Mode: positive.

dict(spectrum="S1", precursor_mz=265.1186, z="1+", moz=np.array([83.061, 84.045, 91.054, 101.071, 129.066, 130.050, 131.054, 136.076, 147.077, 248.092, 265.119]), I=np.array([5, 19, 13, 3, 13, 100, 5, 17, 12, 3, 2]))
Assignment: Putatively Phenylacetylglutamine (C13H16N2O4, [M+H]+): NC(=O)CCC(NC(=O)Cc1ccccc1)C(=O)O. It comes off at 1.9 min.
Peaks:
  83.061 C4H7N2+
  84.045 C4H6NO+
  91.054 C7H7+ benzyl/tropylium
  101.071 C4H9N2O+
  129.066 C5H9N2O2+
  130.050 C5H8NO3+ (piece *C(CCC(N)=O)C(=O)O)
  136.076 C8H10NO+ (piece *NC(=O)Cc1ccccc1)
  147.077 C5H11N2O3+ (piece *NC(CCC(N)=O)C(=O)O)
  248.092 C13H14NO4+
  265.119 C13H17N2O4+ (precursor)

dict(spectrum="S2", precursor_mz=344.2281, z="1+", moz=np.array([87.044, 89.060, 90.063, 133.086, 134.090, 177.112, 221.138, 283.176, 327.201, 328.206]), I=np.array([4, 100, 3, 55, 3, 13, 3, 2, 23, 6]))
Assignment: C14H30O8, seen as [M+NH4]+; assigned to heptaethylene glycol, OCCOCCOCCOCCOCCOCCOCCO. Estimated probability 0.96. It comes off at 2.2 min.
Ranked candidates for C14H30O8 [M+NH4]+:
  0.96 heptaethylene glycol, OCCOCCOCCOCCOCCOCCOCCO
  0.04 something else
Peaks:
  89.060 C4H9O2+ (piece *CCOCCO)
  133.086 C6H13O3+ (piece *CCOCCOCCO)
  177.112 C8H17O4+ (piece *CCOCCOCCOCCO)
  327.201 C14H31O8+

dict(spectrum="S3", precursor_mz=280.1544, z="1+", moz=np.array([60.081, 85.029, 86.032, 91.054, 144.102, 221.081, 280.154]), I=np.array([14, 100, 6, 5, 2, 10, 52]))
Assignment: Level 2: Phenylacetyl-carnitine | C15H22NO4 | [M]+ | C[N+](C)(C)CC(CC(=O)O)OC(=O)Cc1ccccc1. It comes off at 2.3 min.
Peaks:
  60.081 C3H10N+ protonated trimethylamine
  85.029 C4H5O2+ acylcarnitine marker
  91.054 C7H7+ benzyl/tropylium
  144.102 C7H14NO2+
  221.081 C12H13O4+ (piece *CC(CC(=O)O)OC(=O)Cc1ccccc1)
  280.154 C15H22NO4+ (precursor)

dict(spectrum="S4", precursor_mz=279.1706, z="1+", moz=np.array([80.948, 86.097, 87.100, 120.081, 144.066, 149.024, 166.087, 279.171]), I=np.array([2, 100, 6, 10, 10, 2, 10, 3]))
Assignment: Likely formula C15H22N2O3 ([M+H]+, ion C15H23N2O3+). Class: Carboxylic acids and derivatives. Estimated probability 1.00. It comes off at 2.6 min.
Ranked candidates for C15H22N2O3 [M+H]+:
  0.21 H-Leu-Phe-OH, CC(C)CC(N)C(=O)NC(Cc1ccccc1)C(=O)O
  0.12 H-Ile-Phe, CCC(C)C(N)C(=O)NC(Cc1ccccc1)C(=O)O
  0.67 something else
Peaks:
  86.097 C5H12N+
  120.081 C8H10N+
  144.066 C6H10NO3+
  166.087 C9H12NO2+
  279.171 C15H23N2O3+ (precursor)

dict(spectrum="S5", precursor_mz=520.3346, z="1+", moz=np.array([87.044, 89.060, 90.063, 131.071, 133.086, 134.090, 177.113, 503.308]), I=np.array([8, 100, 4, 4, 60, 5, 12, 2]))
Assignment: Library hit: undecaethylene glycol; C22H46O12; [M+NH4]+; OCCOCCOCCOCCOCCOCCOCCOCCOCCOCCOCCO. It comes off at 2.7 min.
Peaks:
  87.044 C4H7O2+
  89.060 C4H9O2+ (piece *CCOCCO)
  131.071 C6H11O3+
  133.086 C6H13O3+ (piece *CCOCCOCCO)
  177.113 C8H17O4+ (piece *CCOCCOCCOCCO)
  503.308 C22H47O12+

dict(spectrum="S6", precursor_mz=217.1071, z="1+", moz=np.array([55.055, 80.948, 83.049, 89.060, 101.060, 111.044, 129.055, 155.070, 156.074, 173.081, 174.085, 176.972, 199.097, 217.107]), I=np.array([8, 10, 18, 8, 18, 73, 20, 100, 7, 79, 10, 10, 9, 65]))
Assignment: The ion is C10H17O5+. Estimated probability 0.99. It comes off at 2.7 min.
Peaks:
  55.055 C4H7+
  83.049 C5H7O+
  89.060 C4H9O2+
  101.060 C5H9O2+
  111.044 C6H7O2+
  129.055 C6H9O3+
  155.070 C8H11O3+
  173.081 C8H13O4+
  199.097 C10H15O4+
  217.107 C10H17O5+ (precursor)

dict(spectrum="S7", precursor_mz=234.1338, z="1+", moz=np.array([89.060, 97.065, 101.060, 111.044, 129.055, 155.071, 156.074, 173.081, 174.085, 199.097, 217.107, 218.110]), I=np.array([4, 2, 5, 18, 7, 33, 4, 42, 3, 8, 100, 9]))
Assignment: The ion is C10H20NO5+. Estimated probability 1.00. It comes off at 2.7 min.
Peaks:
  89.060 C4H9O2+
  101.060 C5H9O2+
  111.044 C6H7O2+
  129.055 C6H9O3+
  155.071 C8H11O3+
  173.081 C8H13O4+
  199.097 C10H15O4+
  217.107 C10H17O5+

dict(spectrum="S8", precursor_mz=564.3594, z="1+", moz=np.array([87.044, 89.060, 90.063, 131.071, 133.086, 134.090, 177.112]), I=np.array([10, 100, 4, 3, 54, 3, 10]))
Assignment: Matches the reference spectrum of dodecaethylene glycol. Formula C24H50O13, ion [M+NH4]+, structure OCCOCCOCCOCCOCCOCCOCCOCCOCCOCCOCCOCCO. It comes off at 2.7 min.
Peaks:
  87.044 C4H7O2+
  89.060 C4H9O2+ (piece *CCOCCO)
  131.071 C6H11O3+
  133.086 C6H13O3+ (piece *CCOCCOCCO)
  177.112 C8H17O4+ (piece *CCOCCOCCOCCO)

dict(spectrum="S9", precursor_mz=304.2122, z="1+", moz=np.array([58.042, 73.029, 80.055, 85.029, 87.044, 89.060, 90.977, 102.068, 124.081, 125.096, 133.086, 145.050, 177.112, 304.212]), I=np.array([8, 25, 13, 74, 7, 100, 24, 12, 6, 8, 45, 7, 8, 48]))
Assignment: [M+H]+ of CAR 8:0;O, C15H29NO5 (rule-based lipid annotation). It comes off at 2.7 min.
Peaks:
  73.029 C3H5O2+
  85.029 C4H5O2+
  87.044 C4H7O2+
  89.060 C4H9O2+
  125.096 C8H13O+
  133.086 C6H13O3+
  145.050 C6H9O4+
  177.112 C8H17O4+
  304.212 C15H30NO5+ (precursor)

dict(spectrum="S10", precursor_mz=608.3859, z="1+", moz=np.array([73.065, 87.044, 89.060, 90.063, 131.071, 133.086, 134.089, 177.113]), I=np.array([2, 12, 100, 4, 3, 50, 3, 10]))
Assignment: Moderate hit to HO-PEG13-OH, OCCOCCOCCOCCOCCOCCOCCOCCOCCOCCOCCOCCOCCO; C26H54O14 as [M+NH4]+. The formula is firmer than the structure. It comes off at 2.8 min.
Peaks:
  73.065 C4H9O+
  87.044 C4H7O2+
  89.060 C4H9O2+
  133.086 C6H13O3+
  177.113 C8H17O4+

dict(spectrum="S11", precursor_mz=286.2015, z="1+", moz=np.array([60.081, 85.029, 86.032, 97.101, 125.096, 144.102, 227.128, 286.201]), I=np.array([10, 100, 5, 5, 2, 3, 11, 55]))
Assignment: The ion is C15H28NO4+. Class: Fatty Acyls. Estimated probability 1.00. It comes off at 3.1 min.
Peaks:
  60.081 C3H10N+
  85.029 C4H5O2+
  97.101 C7H13+
  227.128 C12H19O4+
  286.201 C15H28NO4+ (precursor)

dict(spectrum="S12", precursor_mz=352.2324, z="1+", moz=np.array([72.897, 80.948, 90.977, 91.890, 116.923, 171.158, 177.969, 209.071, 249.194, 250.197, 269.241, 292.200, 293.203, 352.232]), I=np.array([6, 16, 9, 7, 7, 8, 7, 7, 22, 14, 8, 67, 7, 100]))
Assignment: Unknown. It comes off at 3.2 min.

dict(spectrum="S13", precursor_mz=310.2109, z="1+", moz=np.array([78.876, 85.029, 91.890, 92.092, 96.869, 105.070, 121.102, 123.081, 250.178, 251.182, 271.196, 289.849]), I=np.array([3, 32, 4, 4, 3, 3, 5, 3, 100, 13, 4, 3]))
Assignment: Not annotated. It comes off at 3.3 min.

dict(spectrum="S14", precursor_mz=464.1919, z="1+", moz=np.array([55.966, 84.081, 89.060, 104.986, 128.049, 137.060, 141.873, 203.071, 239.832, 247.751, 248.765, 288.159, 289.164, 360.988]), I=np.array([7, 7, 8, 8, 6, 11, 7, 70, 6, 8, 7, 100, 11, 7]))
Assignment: Likely formula C23H29NO9 ([M+H]+, ion C23H30NO9+). Estimated probability 0.92. It comes off at 3.3 min.
Ranked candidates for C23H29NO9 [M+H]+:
  0.20 COc1cc(C=CC=CC(=O)N2CCCCC2)ccc1OC1OC(C(=O)O)C(O)C(O)C1O (in silico)
  0.80 something else
Peaks:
  84.081 C5H10N+
  89.060 C4H9O2+
  128.049 C9H6N+
  137.060 C8H9O2+
  203.071 C12H11O3+
  288.159 C17H22NO3+

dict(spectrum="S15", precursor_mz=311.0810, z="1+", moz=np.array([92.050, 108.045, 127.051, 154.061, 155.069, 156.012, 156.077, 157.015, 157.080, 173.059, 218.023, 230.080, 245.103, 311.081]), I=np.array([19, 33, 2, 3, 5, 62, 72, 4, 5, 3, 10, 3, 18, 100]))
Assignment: Neutral formula C12H14N4O4S ([M+H]+); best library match Sulfadimethoxine, SMILES COc1cc(NS(=O)(=O)c2ccc(N)cc2)nc(OC)n1. The spectrum does not separate it from Sulfadoxine (COc1ncnc(NS(=O)(=O)c2ccc(N)cc2)c1OC). It comes off at 3.4 min.
Peaks:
  92.050 C6H6N+
  108.045 C6H6NO+
  127.051 C5H7N2O2+
  154.061 C6H8N3O2+
  156.012 C6H6NO2S+
  156.077 C6H10N3O2+
  218.023 C6H8N3O4S+
  245.103 C12H13N4O2+
  311.081 C12H15N4O4S+ (precursor)

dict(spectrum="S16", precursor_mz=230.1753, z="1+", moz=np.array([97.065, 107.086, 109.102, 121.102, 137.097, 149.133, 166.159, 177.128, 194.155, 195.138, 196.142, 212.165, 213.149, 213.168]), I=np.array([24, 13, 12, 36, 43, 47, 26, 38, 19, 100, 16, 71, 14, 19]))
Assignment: The ion is C12H24NO3+. Estimated probability 1.00. It comes off at 3.5 min.
Peaks:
  97.065 C6H9O+
  107.086 C8H11+
  109.102 C8H13+
  121.102 C9H13+
  137.097 C9H13O+
  149.133 C11H17+
  166.159 C11H20N+
  177.128 C12H17O+
  194.155 C12H20NO+
  195.138 C12H19O2+
  212.165 C12H22NO2+
  213.149 C12H21O3+

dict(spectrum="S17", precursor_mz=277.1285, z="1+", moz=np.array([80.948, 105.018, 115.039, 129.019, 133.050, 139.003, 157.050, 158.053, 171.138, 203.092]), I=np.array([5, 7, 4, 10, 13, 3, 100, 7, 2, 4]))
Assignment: Level 2: Triethyl citrate | C12H20O7 | [M+H]+ | CCOC(=O)CC(O)(CC(=O)OCC)C(=O)OCC Regioisomers cannot be ruled out by MS2. It comes off at 3.6 min.
Peaks:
  105.018 C3H5O4+
  115.039 C5H7O3+
  129.019 C5H5O4+
  133.050 C5H9O4+
  157.050 C7H9O4+
  203.092 C9H15O5+

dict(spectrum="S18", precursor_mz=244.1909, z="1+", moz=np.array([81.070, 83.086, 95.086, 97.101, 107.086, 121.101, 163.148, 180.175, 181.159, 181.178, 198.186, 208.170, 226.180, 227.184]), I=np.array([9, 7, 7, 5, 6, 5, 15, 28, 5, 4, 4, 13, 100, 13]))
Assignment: Likely formula C13H25NO3 ([M+H]+, ion C13H26NO3+). Estimated probability 0.99. It comes off at 3.8 min.
Ranked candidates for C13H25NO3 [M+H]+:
  0.21 13-amino-13-oxotridecanoic acid, NC(=O)CCCCCCCCCCCC(=O)O (in silico)
  0.79 something else
Peaks:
  81.070 C6H9+
  83.086 C6H11+
  95.086 C7H11+
  97.101 C7H13+
  107.086 C8H11+
  121.101 C9H13+
  163.148 C12H19+
  180.175 C12H22N+
  181.159 C12H21O+
  198.186 C12H24NO+
  208.170 C13H22NO+
  226.180 C13H24NO2+

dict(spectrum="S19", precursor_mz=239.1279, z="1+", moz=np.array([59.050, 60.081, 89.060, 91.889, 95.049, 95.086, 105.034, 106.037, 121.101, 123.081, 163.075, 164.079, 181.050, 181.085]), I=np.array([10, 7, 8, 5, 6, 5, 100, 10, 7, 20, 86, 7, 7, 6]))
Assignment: Likely formula C13H18O4 ([M+H]+, ion C13H19O4+). Estimated probability 0.94. It comes off at 3.8 min.
Ranked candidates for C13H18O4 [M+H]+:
  0.14 2-[2-(2-methoxyethoxy)ethoxy]-1-phenylethanone, COCCOCCOCC(=O)c1ccccc1
  0.09 1-(2-hydroxypropoxy)propan-2-yl benzoate, CC(O)COCC(C)OC(=O)c1ccccc1
  0.77 something else
Peaks:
  59.050 C3H7O+
  89.060 C4H9O2+
  95.049 C6H7O+
  95.086 C7H11+
  105.034 C7H5O+
  121.101 C9H13+
  123.081 C8H11O+
  163.075 C10H11O2+
  181.050 C9H9O4+
  181.085 C10H13O3+

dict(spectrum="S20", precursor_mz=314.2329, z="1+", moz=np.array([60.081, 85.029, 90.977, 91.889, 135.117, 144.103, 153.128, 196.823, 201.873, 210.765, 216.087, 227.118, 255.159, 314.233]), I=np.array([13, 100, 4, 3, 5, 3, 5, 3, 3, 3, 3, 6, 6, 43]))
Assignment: Fragments are those of a acylcarnitine. Mass fits CAR 10:1, C17H31NO4, as [M+H]+. It comes off at 3.8 min.
Peaks:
  60.081 C3H10N+
  85.029 C4H5O2+
  135.117 C10H15+
  153.128 C10H17O+
  255.159 C14H23O4+
  314.233 C17H32NO4+ (precursor)

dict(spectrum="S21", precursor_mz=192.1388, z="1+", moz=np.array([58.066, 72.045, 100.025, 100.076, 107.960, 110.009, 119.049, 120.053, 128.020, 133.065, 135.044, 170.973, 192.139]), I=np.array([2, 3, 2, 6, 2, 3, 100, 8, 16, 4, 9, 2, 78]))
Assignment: The ion is C12H18NO+. Estimated probability 1.00. It comes off at 3.9 min.
Peaks:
  100.076 C5H10NO+
  119.049 C8H7O+
  192.139 C12H18NO+ (precursor)

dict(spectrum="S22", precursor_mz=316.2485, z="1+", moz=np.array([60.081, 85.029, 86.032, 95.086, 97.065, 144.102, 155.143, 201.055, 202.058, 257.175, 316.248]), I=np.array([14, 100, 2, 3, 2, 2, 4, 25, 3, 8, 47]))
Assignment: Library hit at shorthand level: CAR 10:0 | C17H33NO4 | [M+H]+. It comes off at 4.0 min.
Peaks:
  60.081 C3H10N+
  85.029 C4H5O2+
  95.086 C7H11+
  144.102 C7H14NO2+
  155.143 C10H19O+
  257.175 C14H25O4+
  316.248 C17H34NO4+ (precursor)

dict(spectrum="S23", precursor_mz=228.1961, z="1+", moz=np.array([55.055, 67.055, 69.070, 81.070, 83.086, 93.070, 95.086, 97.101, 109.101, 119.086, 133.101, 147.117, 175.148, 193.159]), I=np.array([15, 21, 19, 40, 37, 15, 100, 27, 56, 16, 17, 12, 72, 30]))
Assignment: The ion is C13H26NO2+. Estimated probability 1.00. It comes off at 4.2 min.
Peaks:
  55.055 C4H7+
  67.055 C5H7+
  69.070 C5H9+
  81.070 C6H9+
  83.086 C6H11+
  93.070 C7H9+
  95.086 C7H11+
  97.101 C7H13+
  109.101 C8H13+
  119.086 C9H11+
  133.101 C10H13+
  147.117 C11H15+
  175.148 C13H19+
  193.159 C13H21O+

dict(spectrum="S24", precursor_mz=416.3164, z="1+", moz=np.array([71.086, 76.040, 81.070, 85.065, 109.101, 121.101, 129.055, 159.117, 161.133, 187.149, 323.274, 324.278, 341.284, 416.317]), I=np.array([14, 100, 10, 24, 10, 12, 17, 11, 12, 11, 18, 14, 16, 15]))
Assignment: The ion is C26H42NO3+. Estimated probability 1.00. It comes off at 4.2 min.
Peaks:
  71.086 C5H11+
  76.040 C2H6NO2+
  81.070 C6H9+
  85.065 C5H9O+
  109.101 C8H13+
  121.101 C9H13+
  129.055 C6H9O3+
  159.117 C12H15+
  161.133 C12H17+
  187.149 C14H19+
  323.274 C24H35+
  341.284 C24H37O+
  416.317 C26H42NO3+ (precursor)

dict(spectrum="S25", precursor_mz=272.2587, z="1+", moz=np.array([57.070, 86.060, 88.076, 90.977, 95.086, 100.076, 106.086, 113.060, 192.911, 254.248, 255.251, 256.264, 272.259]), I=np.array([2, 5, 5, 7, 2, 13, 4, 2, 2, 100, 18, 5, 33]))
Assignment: Likely formula C16H33NO2 ([M+H]+, ion C16H34NO2+). Estimated probability 0.79. It comes off at 4.4 min.
Ranked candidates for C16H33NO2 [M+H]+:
  0.11 CCCCCCCCCCCCN1CCOC(O)C1 (in silico)
  0.89 something else
Peaks:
  86.060 C4H8NO+
  88.076 C4H10NO+
  100.076 C5H10NO+
  106.086 C4H12NO2+
  254.248 C16H32NO+
  272.259 C16H34NO2+ (precursor)

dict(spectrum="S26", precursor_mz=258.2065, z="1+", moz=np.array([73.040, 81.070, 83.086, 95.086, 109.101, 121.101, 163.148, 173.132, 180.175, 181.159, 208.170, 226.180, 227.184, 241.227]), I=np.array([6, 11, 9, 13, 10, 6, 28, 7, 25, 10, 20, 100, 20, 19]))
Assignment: Likely formula C14H27NO3 ([M+H]+, ion C14H28NO3+). Class: Fatty Acyls. Estimated probability 0.94. It comes off at 4.4 min.
Ranked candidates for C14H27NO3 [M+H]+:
  0.09 COC(=O)CCCCCCCCCCCC(N)=O (in silico)
  0.03 14-amino-14-oxotetradecanoic acid, NC(=O)CCCCCCCCCCCCC(=O)O (in silico)
  0.88 something else
Peaks:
  81.070 C6H9+
  83.086 C6H11+
  95.086 C7H11+
  109.101 C8H13+
  121.101 C9H13+
  163.148 C12H19+
  173.132 C13H17+
  180.175 C12H22N+
  181.159 C12H21O+
  208.170 C13H22NO+
  226.180 C13H24NO2+

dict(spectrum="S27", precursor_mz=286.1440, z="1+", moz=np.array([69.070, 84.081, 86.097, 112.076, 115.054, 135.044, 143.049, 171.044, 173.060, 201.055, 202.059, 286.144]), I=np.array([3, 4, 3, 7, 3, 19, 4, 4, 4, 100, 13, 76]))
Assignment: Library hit: Piperine; C17H19NO3; [M+H]+; O=C(C=CC=Cc1ccc2c(c1)OCO2)N1CCCCC1. It comes off at 4.6 min.
Peaks:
  69.070 C5H9+
  84.081 C5H10N+ tetrahydropyridinium (piperidine type)
  86.097 C5H12N+ (piece *N1CCCCC1)
  112.076 C6H10NO+ (piece *C(=O)N1CCCCC1)
  115.054 C9H7+
  135.044 C8H7O2+
  143.049 C10H7O+
  171.044 C11H7O2+
  173.060 C11H9O2+ (piece *C=CC=Cc1ccc2c(c1)OCO2)
  201.055 C12H9O3+ (piece *C(=O)C=CC=Cc1ccc2c(c1)OCO2)
  286.144 C17H20NO3+ (precursor)

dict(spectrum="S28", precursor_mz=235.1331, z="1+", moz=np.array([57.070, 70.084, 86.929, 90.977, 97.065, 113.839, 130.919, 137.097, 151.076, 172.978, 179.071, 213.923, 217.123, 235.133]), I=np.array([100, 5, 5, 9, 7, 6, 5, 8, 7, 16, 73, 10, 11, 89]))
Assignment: Likely formula C14H18O3 ([M+H]+, ion C14H19O3+). Estimated probability 0.93. It comes off at 4.6 min.
Ranked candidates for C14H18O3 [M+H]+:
  0.09 7-tert-butyl-5,8-dihydroxy-3,4-dihydro-2H-naphthalen-1-one, CC(C)(C)c1cc(O)c2c(c1O)C(=O)CCC2
  0.04 1-(3-acetyl-5-tert-butyl-2-hydroxyphenyl)ethanone, CC(=O)c1cc(C(C)(C)C)cc(C(C)=O)c1O
  0.04 CC(C)(C)c1cc(C(=O)O)c(O)c2c1CCC2
  0.83 something else
Peaks:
  57.070 C4H9+
  97.065 C6H9O+
  137.097 C9H13O+
  151.076 C9H11O2+
  179.071 C10H11O3+
  217.123 C14H17O2+
  235.133 C14H19O3+ (precursor)

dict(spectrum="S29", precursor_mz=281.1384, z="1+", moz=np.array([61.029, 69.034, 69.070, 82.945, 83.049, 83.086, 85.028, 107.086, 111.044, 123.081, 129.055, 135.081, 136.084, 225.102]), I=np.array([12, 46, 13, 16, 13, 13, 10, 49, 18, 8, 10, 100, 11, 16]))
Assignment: The ion is C15H21O5+. Estimated probability 1.00. It comes off at 4.8 min.
Ranked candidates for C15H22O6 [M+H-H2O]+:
  0.27 Cc1ccc(C2OC(CO)C(O)C(C(O)CO)O2)cc1C
  0.09 Cc1ccc(C2OCC(O)C(C(O)C(O)CO)O2)cc1C
  0.07 Cc1ccc(C2OCC(O)C(C(O)C(O)CO)O2)c(C)c1
  0.57 something else
Peaks:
  61.029 C2H5O2+
  69.034 C4H5O+
  69.070 C5H9+
  83.049 C5H7O+
  83.086 C6H11+
  85.028 C4H5O2+
  107.086 C8H11+
  111.044 C6H7O2+
  123.081 C8H11O+
  129.055 C6H9O3+
  135.081 C9H11O+

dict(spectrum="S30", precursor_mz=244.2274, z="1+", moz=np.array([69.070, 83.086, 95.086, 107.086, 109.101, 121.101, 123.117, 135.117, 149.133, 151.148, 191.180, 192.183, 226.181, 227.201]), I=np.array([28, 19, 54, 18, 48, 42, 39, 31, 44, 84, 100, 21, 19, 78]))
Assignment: The ion is C14H30NO2+. Estimated probability 1.00. It comes off at 4.8 min.
Peaks:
  69.070 C5H9+
  83.086 C6H11+
  95.086 C7H11+
  107.086 C8H11+
  109.101 C8H13+
  121.101 C9H13+
  123.117 C9H15+
  149.133 C11H17+
  151.148 C11H19+
  191.180 C14H23+
  227.201 C14H27O2+
